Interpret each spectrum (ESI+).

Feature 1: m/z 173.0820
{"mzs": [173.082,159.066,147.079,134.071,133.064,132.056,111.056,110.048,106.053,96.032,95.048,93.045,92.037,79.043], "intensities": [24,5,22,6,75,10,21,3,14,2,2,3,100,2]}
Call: Level 4: C9H8N4 | [M+H]+. Elutes at 452 s.
Annotated peaks: m/z 92.037 C5H4N2+•; m/z 106.053 C6H6N2+•; m/z 132.056 C7H6N3+ (C2H3N lost); m/z 133.064 C7H7N3+•; m/z 147.079 C8H9N3+•; m/z 159.066 C8H7N4+ (CH2 lost); m/z 173.082 C9H9N4+ (precursor)

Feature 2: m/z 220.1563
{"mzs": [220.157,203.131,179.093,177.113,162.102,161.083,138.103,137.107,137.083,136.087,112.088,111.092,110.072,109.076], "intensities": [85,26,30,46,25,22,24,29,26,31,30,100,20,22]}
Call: Composition C11H18N5+; not identified further. Another ion of the same compound would help confirm this. Elutes at 582 s.
Annotated peaks: m/z 109.076 C6H9N2+ (C5H9N3 lost); m/z 110.072 C5H8N3+ (C6H10N2 lost); m/z 111.092 C6H11N2+ (C5H7N3 lost); m/z 112.088 C5H10N3+ (C6H8N2 lost); m/z 137.083 C6H9N4+ (C5H9N lost); m/z 137.107 C8H13N2+ (C3H5N3 lost); m/z 138.103 C7H12N3+ (C4H6N2 lost); m/z 161.083 C8H9N4+ (C3H9N lost); m/z 162.102 C9H12N3+ (C2H6N2 lost); m/z 203.131 C11H15N4+ (NH3 lost); m/z 220.157 C11H18N5+ (precursor)

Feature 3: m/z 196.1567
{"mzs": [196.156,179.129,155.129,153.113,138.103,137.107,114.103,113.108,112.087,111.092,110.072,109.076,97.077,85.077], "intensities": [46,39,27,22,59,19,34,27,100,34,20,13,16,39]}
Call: Composition C9H18N5+; not identified further. Elutes at 582 s.
Annotated peaks: m/z 85.077 C4H9N2+ (C5H9N3 lost); m/z 97.077 C5H9N2+ (C4H9N3 lost); m/z 109.076 C6H9N2+ (C3H9N3 lost); m/z 110.072 C5H8N3+ (C4H10N2 lost); m/z 111.092 C6H11N2+ (C3H7N3 lost); m/z 112.087 C5H10N3+ (C4H8N2 lost); m/z 113.108 C6H13N2+ (C3H5N3 lost); m/z 114.103 C5H12N3+ (C4H6N2 lost); m/z 137.107 C8H13N2+ (CH5N3 lost); m/z 138.103 C7H12N3+ (C2H6N2 lost); m/z 153.113 C7H13N4+ (C2H5N lost); m/z 155.129 C7H15N4+ (C2H3N lost); m/z 179.129 C9H15N4+ (NH3 lost); m/z 196.156 C9H18N5+ (precursor)

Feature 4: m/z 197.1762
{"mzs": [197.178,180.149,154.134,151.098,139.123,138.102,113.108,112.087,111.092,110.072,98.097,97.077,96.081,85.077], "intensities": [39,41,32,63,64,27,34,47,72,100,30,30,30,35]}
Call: Tentative composition C10H21N4+. Another ion of the same compound would help confirm this. Elutes at 606 s.
Annotated peaks: m/z 85.077 C4H9N2+ (C6H12N2 lost); m/z 96.081 C6H10N+ (C4H11N3 lost); m/z 97.077 C5H9N2+ (C5H12N2 lost); m/z 98.097 C6H12N+ (C4H9N3 lost); m/z 110.072 C5H8N3+ (C5H13N lost); m/z 111.092 C6H11N2+ (C4H10N2 lost); m/z 112.087 C5H10N3+ (C5H11N lost); m/z 113.108 C6H13N2+ (C4H8N2 lost); m/z 138.102 C7H12N3+ (C3H9N lost); m/z 139.123 C8H15N2+ (C2H6N2 lost); m/z 154.134 C8H16N3+ (C2H5N lost); m/z 180.149 C10H18N3+ (NH3 lost); m/z 197.178 C10H21N4+ (precursor)

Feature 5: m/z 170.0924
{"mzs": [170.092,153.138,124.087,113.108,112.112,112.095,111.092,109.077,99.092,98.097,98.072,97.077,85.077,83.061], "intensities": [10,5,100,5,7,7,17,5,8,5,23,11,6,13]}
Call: Likely formula C7H11N3O2 ([M+H]+, ion C7H12N3O2+). Elutes at 615 s.
Annotated peaks: m/z 83.061 C4H7N2+ (C3H5NO2 lost); m/z 85.077 C4H9N2+ (C3H3NO2 lost); m/z 97.077 C5H9N2+ (C2H3NO2 lost); m/z 98.072 C4H8N3+ (C3H4O2 lost); m/z 98.097 C6H12N+ (CN2O2 lost); m/z 99.092 C5H11N2+ (C2HNO2 lost); m/z 109.077 C6H9N2+ (CH3NO2 lost); m/z 111.092 C6H11N2+ (CHNO2 lost); m/z 170.092 C7H12N3O2+ (precursor)

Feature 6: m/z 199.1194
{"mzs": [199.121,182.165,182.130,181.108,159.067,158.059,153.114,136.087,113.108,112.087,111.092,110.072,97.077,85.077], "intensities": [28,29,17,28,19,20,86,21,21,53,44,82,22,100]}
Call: Likely formula C8H14N4O2 ([M+H]+, ion C8H15N4O2+). Class: Carboxylic acids and derivatives. Elutes at 616 s.
Ranked candidates for C8H14N4O2 [M+H]+: 2-(2-aminoethylamino)-3-(1H-imidazol-5-yl)propanoic acid, NCCNC(Cc1cnc[nH]1)C(=O)O, p=0.20; NC(CNCCc1c[nH]cn1)C(=O)O (in silico), p=0.03; CC(NNCCc1cnc[nH]1)C(=O)O (in silico), p=0.03; something else, p=0.74
Annotated peaks: m/z 85.077 C4H9N2+ (C4H6N2O2 lost); m/z 97.077 C5H9N2+ (C3H6N2O2 lost); m/z 110.072 C5H8N3+ (C3H7NO2 lost); m/z 111.092 C6H11N2+ (C2H4N2O2 lost); m/z 112.087 C5H10N3+ (C3H5NO2 lost); m/z 113.108 C6H13N2+ (C2H2N2O2 lost); m/z 153.114 C7H13N4+ (CH2O2 lost); m/z 181.108 C8H13N4O+ (H2O lost); m/z 199.121 C8H15N4O2+ (precursor)

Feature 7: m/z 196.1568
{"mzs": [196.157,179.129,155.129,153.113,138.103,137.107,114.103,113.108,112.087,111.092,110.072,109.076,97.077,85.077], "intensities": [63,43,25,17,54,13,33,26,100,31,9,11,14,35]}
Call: Composition C9H18N5+; not identified further. Elutes at 617 s.
Annotated peaks: m/z 85.077 C4H9N2+ (C5H9N3 lost); m/z 97.077 C5H9N2+ (C4H9N3 lost); m/z 109.076 C6H9N2+ (C3H9N3 lost); m/z 110.072 C5H8N3+ (C4H10N2 lost); m/z 111.092 C6H11N2+ (C3H7N3 lost); m/z 112.087 C5H10N3+ (C4H8N2 lost); m/z 113.108 C6H13N2+ (C3H5N3 lost); m/z 114.103 C5H12N3+ (C4H6N2 lost); m/z 137.107 C8H13N2+ (CH5N3 lost); m/z 138.103 C7H12N3+ (C2H6N2 lost); m/z 155.129 C7H15N4+ (C2H3N lost); m/z 179.129 C9H15N4+ (NH3 lost); m/z 196.157 C9H18N5+ (precursor)

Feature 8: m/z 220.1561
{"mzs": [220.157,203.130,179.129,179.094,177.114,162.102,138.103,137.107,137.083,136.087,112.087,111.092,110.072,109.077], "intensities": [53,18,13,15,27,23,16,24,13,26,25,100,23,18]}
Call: Composition C11H18N5+; not identified further. Another ion of the same compound would help confirm this. Elutes at 621 s.
Annotated peaks: m/z 109.077 C6H9N2+ (C5H9N3 lost); m/z 110.072 C5H8N3+ (C6H10N2 lost); m/z 111.092 C6H11N2+ (C5H7N3 lost); m/z 112.087 C5H10N3+ (C6H8N2 lost); m/z 137.083 C6H9N4+ (C5H9N lost); m/z 137.107 C8H13N2+ (C3H5N3 lost); m/z 138.103 C7H12N3+ (C4H6N2 lost); m/z 162.102 C9H12N3+ (C2H6N2 lost); m/z 179.129 C9H15N4+ (C2H3N lost); m/z 203.130 C11H15N4+ (NH3 lost); m/z 220.157 C11H18N5+ (precursor)

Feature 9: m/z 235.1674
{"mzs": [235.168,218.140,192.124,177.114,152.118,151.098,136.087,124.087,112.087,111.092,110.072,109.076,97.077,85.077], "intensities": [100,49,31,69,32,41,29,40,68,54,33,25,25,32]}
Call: Composition C11H19N6+; not identified further. Another ion of the same compound would help confirm this. Elutes at 656 s.
Annotated peaks: m/z 85.077 C4H9N2+ (C7H10N4 lost); m/z 97.077 C5H9N2+ (C6H10N4 lost); m/z 109.076 C6H9N2+ (C5H10N4 lost); m/z 110.072 C5H8N3+ (C6H11N3 lost); m/z 111.092 C6H11N2+ (C5H8N4 lost); m/z 112.087 C5H10N3+ (C6H9N3 lost); m/z 151.098 C7H11N4+ (C4H8N2 lost); m/z 152.118 C8H14N3+ (C3H5N3 lost); m/z 192.124 C9H14N5+ (C2H5N lost); m/z 218.140 C11H16N5+ (NH3 lost); m/z 235.168 C11H19N6+ (precursor)

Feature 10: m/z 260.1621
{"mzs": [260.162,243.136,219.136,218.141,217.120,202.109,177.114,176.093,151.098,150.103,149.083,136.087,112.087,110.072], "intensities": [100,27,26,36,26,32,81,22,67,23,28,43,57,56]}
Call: Composition C12H18N7+; not identified further. Another ion of the same compound would help confirm this. Elutes at 661 s.
Annotated peaks: m/z 110.072 C5H8N3+ (C7H10N4 lost); m/z 112.087 C5H10N3+ (C7H8N4 lost); m/z 149.083 C7H9N4+ (C5H9N3 lost); m/z 150.103 C8H12N3+ (C4H6N4 lost); m/z 151.098 C7H11N4+ (C5H7N3 lost); m/z 176.093 C8H10N5+ (C4H8N2 lost); m/z 202.109 C10H12N5+ (C2H6N2 lost); m/z 217.120 C10H13N6+ (C2H5N lost); m/z 218.141 C11H16N5+ (CH2N2 lost); m/z 219.136 C10H15N6+ (C2H3N lost); m/z 243.136 C12H15N6+ (NH3 lost); m/z 260.162 C12H18N7+ (precursor)

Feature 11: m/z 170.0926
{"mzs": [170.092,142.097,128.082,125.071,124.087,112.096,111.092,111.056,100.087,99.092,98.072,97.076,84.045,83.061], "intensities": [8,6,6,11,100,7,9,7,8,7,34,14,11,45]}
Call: Likely formula C7H11N3O2 ([M+H]+, ion C7H12N3O2+). Elutes at 722 s.
Annotated peaks: m/z 83.061 C4H7N2+ (C3H5NO2 lost); m/z 84.045 C4H6NO+ (C3H6N2O lost); m/z 97.076 C5H9N2+ (C2H3NO2 lost); m/z 98.072 C4H8N3+ (C3H4O2 lost); m/z 99.092 C5H11N2+ (C2HNO2 lost); m/z 100.087 C4H10N3+ (C3H2O2 lost); m/z 111.056 C5H7N2O+ (C2H5NO lost); m/z 111.092 C6H11N2+ (CHNO2 lost); m/z 125.071 C6H9N2O+ (CH3NO lost); m/z 128.082 C5H10N3O+ (C2H2O lost); m/z 142.097 C6H12N3O+ (CO lost); m/z 170.092 C7H12N3O2+ (precursor)

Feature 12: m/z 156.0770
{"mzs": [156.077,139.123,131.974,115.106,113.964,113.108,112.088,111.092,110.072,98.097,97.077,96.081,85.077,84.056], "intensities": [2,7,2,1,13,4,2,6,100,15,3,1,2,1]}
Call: Likely formula C6H9N3O2 ([M+H]+, ion C6H10N3O2+). Elutes at 846 s.
Ranked candidates for C6H9N3O2 [M+H]+: histidine, NC(Cc1c[nH]cn1)C(=O)O, p=0.29; 2-(1H-imidazol-5-ylamino)propanoic acid, CC(Nc1cnc[nH]1)C(=O)O, p=0.08; something else, p=0.63
Annotated peaks: m/z 110.072 C5H8N3+ (CH2O2 lost); m/z 156.077 C6H10N3O2+ (precursor)

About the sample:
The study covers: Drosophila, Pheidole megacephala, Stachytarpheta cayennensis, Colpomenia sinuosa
Instrument: Q Exactive
Run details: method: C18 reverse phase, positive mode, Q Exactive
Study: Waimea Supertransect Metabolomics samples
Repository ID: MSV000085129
